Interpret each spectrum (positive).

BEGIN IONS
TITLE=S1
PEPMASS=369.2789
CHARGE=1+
355.300 470
327.304 258
315.231 177 C21H31O2+
205.194 525 C15H25+
191.179 195 C14H23+
177.164 205 C13H21+
163.148 347 C12H19+
161.132 201 C12H17+
149.132 406 C11H17+
147.116 277 C11H15+
137.132 462
135.117 565
133.101 287
123.117 634
121.101 510
119.086 239 C9H11+
109.101 999 C8H13+
107.086 606 C8H11+
105.070 229 C8H9+
95.086 900 C7H11+
93.070 332 C7H9+
81.071 403 C6H9+
END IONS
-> Composition C25H37O2+; not identified further. Likely class: Prenol lipids. Eluted at 989 s.

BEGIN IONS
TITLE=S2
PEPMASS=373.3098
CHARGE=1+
373.310 999 precursor
371.294 101
355.299 189 C25H39O+
327.304 141 C24H39+
205.195 73 C15H25+
177.163 79 C13H21+
163.148 123 C12H19+
161.132 97 C12H17+
149.132 157 C11H17+
147.117 98 C11H15+
137.132 115
135.117 156
133.101 95
123.117 216
121.101 235
119.086 111 C9H11+
109.101 334 C8H13+
107.086 202 C8H11+
105.070 77 C8H9+
95.086 344 C7H11+
93.070 116 C7H9+
81.070 166 C6H9+
END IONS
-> Composition C25H41O2+; not identified further. Likely class: Prenol lipids. Eluted at 990 s.

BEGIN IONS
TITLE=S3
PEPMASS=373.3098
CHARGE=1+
373.310 999 precursor
355.299 179 C25H39O+
327.304 126 C24H39+
189.164 62 C14H21+
177.163 61 C13H21+
175.147 63 C13H19+
163.148 101 C12H19+
161.132 96 C12H17+
149.132 121 C11H17+
147.117 94 C11H15+
137.132 105
135.117 157
133.101 89
123.117 194
121.101 195
119.085 95 C9H11+
109.101 304 C8H13+
107.086 186 C8H11+
105.070 60 C8H9+
95.086 316 C7H11+
93.070 108 C7H9+
81.070 138 C6H9+
END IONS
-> Composition C25H41O2+; not identified further. Likely class: Prenol lipids. Eluted at 992 s.

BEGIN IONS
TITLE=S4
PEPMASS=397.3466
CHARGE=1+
397.346 999 precursor
380.338 128
379.335 434 C28H43+
253.193 69 C19H25+
239.180 53 C18H23+
225.164 99 C17H21+
213.163 110 C16H21+
211.148 148 C16H19+
199.148 113 C15H19+
197.132 120 C15H17+
185.132 113 C14H17+
183.116 89 C14H15+
173.132 54 C13H17+
171.116 85 C13H15+
169.101 63 C13H13+
159.117 88 C12H15+
157.101 118 C12H13+
145.101 71 C11H13+
107.086 52 C8H11+
97.102 61 C7H13+
95.086 62 C7H11+
81.070 51 C6H9+
END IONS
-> Composition C28H45O+; not identified further. Likely class: Steroids and steroid derivatives. Eluted at 992 s.

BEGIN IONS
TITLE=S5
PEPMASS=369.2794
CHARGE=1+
369.280 300 precursor
355.298 531
327.304 527
205.194 390 C15H25+
191.179 189 C14H23+
189.163 296 C14H21+
163.148 330 C12H19+
161.132 270 C12H17+
149.132 447 C11H17+
147.117 361 C11H15+
137.132 518
135.116 609
133.101 351
123.117 607
121.101 647
119.085 299 C9H11+
109.101 967 C8H13+
107.085 583 C8H11+
105.071 277 C8H9+
95.086 999 C7H11+
93.070 343 C7H9+
81.071 337 C6H9+
END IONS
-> Composition C25H37O2+; not identified further. Likely class: Prenol lipids. Eluted at 993 s.

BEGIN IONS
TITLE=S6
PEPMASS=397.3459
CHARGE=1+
397.346 999 precursor
380.339 106
379.335 404 C28H43+
253.194 62 C19H25+
239.178 71 C18H23+
225.163 119 C17H21+
213.164 97 C16H21+
211.147 202 C16H19+
199.147 143 C15H19+
197.132 129 C15H17+
185.132 134 C14H17+
183.116 97 C14H15+
173.132 52 C13H17+
171.116 99 C13H15+
169.101 73 C13H13+
159.117 92 C12H15+
157.101 158 C12H13+
155.085 72 C12H11+
145.101 88 C11H13+
143.085 62 C11H11+
97.101 88 C7H13+
95.086 55 C7H11+
END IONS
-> Composition C28H45O+; not identified further. Likely class: Steroids and steroid derivatives. Eluted at 993 s.

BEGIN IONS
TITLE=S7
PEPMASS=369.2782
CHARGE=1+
369.278 253 precursor
355.299 658
327.303 483
205.194 395 C15H25+
189.163 308 C14H21+
175.147 280 C13H19+
163.147 326 C12H19+
161.131 224 C12H17+
149.132 551 C11H17+
147.116 350 C11H15+
137.132 361
135.117 504
133.101 255
123.117 609
121.101 609
119.085 257 C9H11+
109.101 999 C8H13+
107.086 644 C8H11+
105.070 238 C8H9+
95.086 842 C7H11+
93.070 358 C7H9+
81.070 398 C6H9+
END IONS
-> Composition C25H37O2+; not identified further. Eluted at 994 s.

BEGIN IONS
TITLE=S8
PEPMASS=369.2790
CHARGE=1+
369.278 213 precursor
355.299 491
327.305 349
205.195 424 C15H25+
189.163 192 C14H21+
175.147 213 C13H19+
163.147 348 C12H19+
161.132 223 C12H17+
149.132 382 C11H17+
147.117 284 C11H15+
137.132 353
135.116 516
133.101 293
123.117 551
121.101 541
119.086 276 C9H11+
109.101 999 C8H13+
107.086 610 C8H11+
105.070 206 C8H9+
95.086 909 C7H11+
93.070 329 C7H9+
81.070 433 C6H9+
END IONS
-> Composition C25H37O2+; not identified further. Eluted at 998 s.

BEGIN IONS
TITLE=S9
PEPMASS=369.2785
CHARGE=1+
369.278 229 precursor
355.299 426
327.304 314
205.195 457 C15H25+
191.179 240 C14H23+
163.148 408 C12H19+
161.132 244 C12H17+
149.132 390 C11H17+
147.117 237 C11H15+
137.132 423
135.116 563
133.101 289
123.117 633
121.101 655
119.085 318 C9H11+
109.101 999 C8H13+
107.086 561 C8H11+
105.070 218 C8H9+
95.086 972 C7H11+
93.070 328 C7H9+
83.085 185 C6H11+
81.070 419 C6H9+
END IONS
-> Composition C25H37O2+; not identified further. Likely class: Prenol lipids. Eluted at 999 s.

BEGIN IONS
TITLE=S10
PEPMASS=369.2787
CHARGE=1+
369.279 228 precursor
355.299 431
327.304 282
205.195 425 C15H25+
177.163 215 C13H21+
175.147 197 C13H19+
163.148 377 C12H19+
161.132 288 C12H17+
149.133 357 C11H17+
147.117 270 C11H15+
137.132 419
135.116 589
133.100 282
123.117 612
121.101 703
119.085 261 C9H11+
109.101 926 C8H13+
107.086 632 C8H11+
97.101 211 C7H13+
95.086 999 C7H11+
93.070 281 C7H9+
81.070 363 C6H9+
END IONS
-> Composition C25H37O2+; not identified further. Likely class: Prenol lipids. Eluted at 1000 s.

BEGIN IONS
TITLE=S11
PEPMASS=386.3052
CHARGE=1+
386.305 999 precursor
369.279 182 C25H37O2+
245.227 59 C18H29+
217.194 75 C16H25+
191.179 141 C14H23+
177.163 59 C13H21+
177.090 52 C11H13O2+
163.148 160 C12H19+
151.076 91 C9H11O2+
149.132 108 C11H17+
137.133 135
135.117 138
133.100 59
123.116 112
121.101 123
119.085 99 C9H11+
109.101 163 C8H13+
107.086 137 C8H11+
105.069 101 C8H9+
95.086 170 C7H11+
93.070 87 C7H9+
81.070 71 C6H9+
END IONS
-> Composition C25H40NO2+; not identified further. Eluted at 1005 s.

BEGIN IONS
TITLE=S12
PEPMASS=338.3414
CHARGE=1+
338.340 999 precursor
322.317 44
321.313 187 C22H41O+
303.303 74 C22H39+
149.132 27 C11H17+
135.116 37
128.106 26 C7H14NO+
125.096 22 C8H13O+
121.101 39
114.091 40 C6H12NO+
111.117 36 C8H15+
111.080 34 C7H11O+
109.101 40 C8H13+
107.085 34 C8H11+
100.076 43 C5H10NO+
97.101 88 C7H13+
97.065 37 C6H9O+
95.086 58 C7H11+
93.070 35 C7H9+
83.086 86 C6H11+
81.070 39 C6H9+
69.070 47 C5H9+
END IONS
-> C22H44NO+; most likely C22H43NO as [M+H]+. No structure assigned. Likely class: Fatty Acyls. Eluted at 1010 s.

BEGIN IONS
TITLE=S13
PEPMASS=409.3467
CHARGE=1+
409.345 999 precursor
393.349 94
392.339 102
391.334 277 C29H43+
311.236 144 C22H31O+
271.204 102 C19H27O+
269.189 123 C19H25O+
253.193 133 C19H25+
251.179 129 C19H23+
211.147 182 C16H19+
199.147 94 C15H19+
197.132 112 C15H17+
185.131 119 C14H17+
183.115 95
159.116 86 C12H15+
157.100 154 C12H13+
139.147 201 C10H19+
109.101 109 C8H13+
97.101 187 C7H13+
83.086 866 C6H11+
81.070 153 C6H9+
69.070 104 C5H9+
END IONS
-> Composition C29H45O+; not identified further. Likely class: Steroids and steroid derivatives. Eluted at 1010 s.

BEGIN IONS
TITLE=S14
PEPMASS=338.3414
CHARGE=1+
338.341 999 precursor
322.318 46
321.314 196 C22H41O+
303.303 80 C22H39+
149.132 27 C11H17+
135.117 41
128.107 28 C7H14NO+
125.096 24 C8H13O+
121.101 42
114.091 46 C6H12NO+
111.117 38 C8H15+
111.080 38 C7H11O+
109.101 42 C8H13+
107.085 37 C8H11+
100.076 49 C5H10NO+
97.101 99 C7H13+
97.065 44 C6H9O+
95.086 67 C7H11+
93.070 41 C7H9+
83.086 95 C6H11+
81.070 46 C6H9+
69.071 54 C5H9+
END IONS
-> C22H44NO+; most likely C22H43NO as [M+H]+. No structure assigned. Likely class: Fatty Acyls. Eluted at 1012 s.

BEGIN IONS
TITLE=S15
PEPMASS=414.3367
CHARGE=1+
414.335 999 precursor
412.364 74
411.360 51
396.325 46 C27H42NO+
394.354 27
290.211 39 C18H28NO2+
278.210 68 C17H28NO2+
192.137 25 C12H18NO+
138.135 33
137.132 287
135.116 31
124.112 24 C8H14N+
124.075 42 C7H10NO+
123.117 47
121.101 41
119.085 33 C9H11+
109.101 71 C8H13+
107.086 37 C8H11+
105.070 36 C8H9+
95.085 264 C7H11+
93.070 37 C7H9+
81.070 127 C6H9+
END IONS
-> C27H44NO2+; most likely C27H43NO2 as [M+H]+. No structure assigned. Likely class: Prenol lipids. Eluted at 1013 s.

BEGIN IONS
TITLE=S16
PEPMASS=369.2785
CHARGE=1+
369.278 999 precursor
299.200 79 C20H27O2+
217.195 166 C16H25+
191.179 227 C14H23+
177.090 113 C11H13O2+
175.148 74 C13H19+
163.148 167 C12H19+
161.132 104 C12H17+
151.074 74 C9H11O2+
149.133 108 C11H17+
147.117 106 C11H15+
135.117 95
133.101 92
123.117 94
121.101 131
119.086 158 C9H11+
109.101 167 C8H13+
107.086 163 C8H11+
105.070 165 C8H9+
95.086 165 C7H11+
93.070 110 C7H9+
81.070 81 C6H9+
END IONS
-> Composition C25H37O2+; not identified further. Likely class: Prenol lipids. Eluted at 1014 s.

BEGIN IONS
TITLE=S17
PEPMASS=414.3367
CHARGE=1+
414.336 999 precursor
412.365 38
396.326 51 C27H42NO+
368.330 25 C26H42N+
290.211 38 C18H28NO2+
278.211 85 C17H28NO2+
210.148 28 C12H20NO2+
192.138 24 C12H18NO+
142.085 25 C7H12NO2+
138.136 26
137.132 299
135.117 21
124.076 39 C7H10NO+
123.117 32
121.101 30
119.085 24 C9H11+
109.101 62 C8H13+
107.086 38 C8H11+
105.070 35 C8H9+
95.086 254 C7H11+
93.070 31 C7H9+
81.070 104 C6H9+
END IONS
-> C27H44NO2+; most likely C27H43NO2 as [M+H]+. No structure assigned. Likely class: Prenol lipids. Eluted at 1014 s.

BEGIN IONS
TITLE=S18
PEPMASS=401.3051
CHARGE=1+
401.304 481 precursor
383.293 139 C26H39O2+
370.282 238
369.278 999 C25H37O2+
245.226 197 C18H29+
217.195 393 C16H25+
191.179 256 C14H23+
189.163 140 C14H21+
177.090 180 C11H13O2+
175.148 203 C13H19+
163.148 708 C12H19+
161.132 208 C12H17+
149.132 214 C11H17+
147.117 190 C11H15+
135.117 171
133.101 210
121.101 232
119.086 290 C9H11+
109.101 228 C8H13+
107.086 323 C8H11+
105.070 177 C8H9+
95.086 238 C7H11+
END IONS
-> Composition C26H41O3+; not identified further. Likely class: Prenol lipids. Eluted at 1014 s.

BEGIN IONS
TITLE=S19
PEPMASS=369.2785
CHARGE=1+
369.278 999 precursor
299.200 74 C20H27O2+
231.210 82 C17H27+
217.194 168 C16H25+
191.180 177 C14H23+
189.163 74 C14H21+
177.091 105 C11H13O2+
175.148 92 C13H19+
163.148 175 C12H19+
161.133 77 C12H17+
149.132 91 C11H17+
147.116 100 C11H15+
135.117 104
133.101 89
123.116 73
121.101 128
119.086 150 C9H11+
109.101 137 C8H13+
107.085 175 C8H11+
105.070 108 C8H9+
95.086 175 C7H11+
93.070 83 C7H9+
END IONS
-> Composition C25H37O2+; not identified further. Eluted at 1016 s.

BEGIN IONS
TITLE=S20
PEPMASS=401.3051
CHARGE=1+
401.305 484 precursor
383.295 124 C26H39O2+
370.282 263
369.279 999 C25H37O2+
245.226 189 C18H29+
217.195 355 C16H25+
191.179 255 C14H23+
189.164 140 C14H21+
177.091 166 C11H13O2+
175.148 155 C13H19+
163.148 694 C12H19+
161.133 180 C12H17+
149.132 242 C11H17+
147.117 201 C11H15+
135.117 144
133.101 172
121.101 215
119.086 240 C9H11+
109.101 181 C8H13+
107.086 221 C8H11+
105.070 149 C8H9+
95.086 202 C7H11+
END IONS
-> Composition C26H41O3+; not identified further. Likely class: Prenol lipids. Eluted at 1016 s.

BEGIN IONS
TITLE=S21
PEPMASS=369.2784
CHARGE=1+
369.279 999 precursor
217.195 161 C16H25+
191.179 216 C14H23+
177.091 110 C11H13O2+
175.149 74 C13H19+
163.148 175 C12H19+
161.132 127 C12H17+
151.075 73 C9H11O2+
149.133 93 C11H17+
147.117 83 C11H15+
135.117 104
133.101 129
125.059 84 C7H9O2+
123.117 91
121.101 155
119.086 150 C9H11+
109.101 175 C8H13+
107.086 185 C8H11+
105.070 123 C8H9+
95.086 189 C7H11+
93.070 95 C7H9+
81.070 67 C6H9+
END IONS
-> Composition C25H37O2+; not identified further. Likely class: Prenol lipids. May be an in-source fragment of S18. Eluted at 1017 s.

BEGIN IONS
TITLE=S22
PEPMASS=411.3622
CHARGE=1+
411.362 369 precursor
396.327 197
393.351 135 C29H45+
290.212 139
278.211 314
177.164 120 C13H21+
154.086 153
145.101 116 C11H13+
142.086 163
137.132 999
135.117 113
133.101 113
124.076 172
123.117 157
121.101 200
119.086 139 C9H11+
109.101 293 C8H13+
107.086 190 C8H11+
105.070 160 C8H9+
95.086 964 C7H11+
93.070 130 C7H9+
81.070 459 C6H9+
END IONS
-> Composition C29H47O+; not identified further. Eluted at 1019 s.

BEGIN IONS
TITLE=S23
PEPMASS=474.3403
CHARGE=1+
474.340 999 precursor
259.242 97 C19H31+
202.090 36
177.164 242 C13H21+
175.148 34 C13H19+
163.148 35 C12H19+
161.132 36 C12H17+
149.132 72 C11H17+
147.117 45 C11H15+
137.132 64
135.117 70
133.101 37
123.117 40
121.101 107
119.086 50 C9H11+
109.102 87 C8H13+
107.086 80 C8H11+
95.086 136 C7H11+
93.070 46 C7H9+
89.042 91
83.086 57 C6H11+
81.070 59 C6H9+
END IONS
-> Best formula C25H44O7 as [M+NH4]+; not identified further. Eluted at 1024 s.

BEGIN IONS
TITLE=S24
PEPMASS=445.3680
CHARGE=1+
445.367 999 precursor
428.361 84
427.357 244 C29H47O2+
409.347 140 C29H45O+
191.106 87 C12H15O2+
184.073 61
175.112 52 C12H15O+
173.096 75 C12H13O+
161.096 55 C11H13O+
159.118 49 C12H15+
145.101 62 C11H13+
137.133 75
133.101 50
123.117 46
121.102 73
119.085 55 C9H11+
109.102 95 C8H13+
107.085 89 C8H11+
105.070 51 C8H9+
95.086 147 C7H11+
93.071 68 C7H9+
81.070 88 C6H9+
END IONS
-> Composition C29H49O3+; not identified further. Likely class: Steroids and steroid derivatives. Eluted at 1024 s.

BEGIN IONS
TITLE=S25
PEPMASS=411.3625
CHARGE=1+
411.362 999 precursor
394.355 124
393.352 388 C29H45+
239.179 80 C18H23+
225.164 144 C17H21+
213.164 110 C16H21+
211.148 221 C16H19+
199.148 163 C15H19+
197.132 166 C15H17+
185.132 107 C14H17+
183.116 133 C14H15+
173.132 84 C13H17+
171.116 115 C13H15+
169.101 96 C13H13+
159.117 114 C12H15+
157.101 212 C12H13+
145.101 122 C11H13+
143.085 83 C11H11+
133.101 120
109.101 75 C8H13+
95.086 137 C7H11+
81.070 134 C6H9+
END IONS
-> Composition C29H47O+; not identified further. Likely class: Steroids and steroid derivatives. Eluted at 1026 s.

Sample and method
Organism or sample type: Tethya (sponge)
Preparation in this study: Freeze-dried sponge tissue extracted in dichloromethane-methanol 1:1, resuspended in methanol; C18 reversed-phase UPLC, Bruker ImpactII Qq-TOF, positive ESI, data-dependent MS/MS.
Sample metadata: setting: Solomon Islands; extract: dichloromethane-methanol (1:1); material: frozen sponge tissue; method: C18 reversed phase, positive ESI, Bruker ImpactII Qq-TOF
Study: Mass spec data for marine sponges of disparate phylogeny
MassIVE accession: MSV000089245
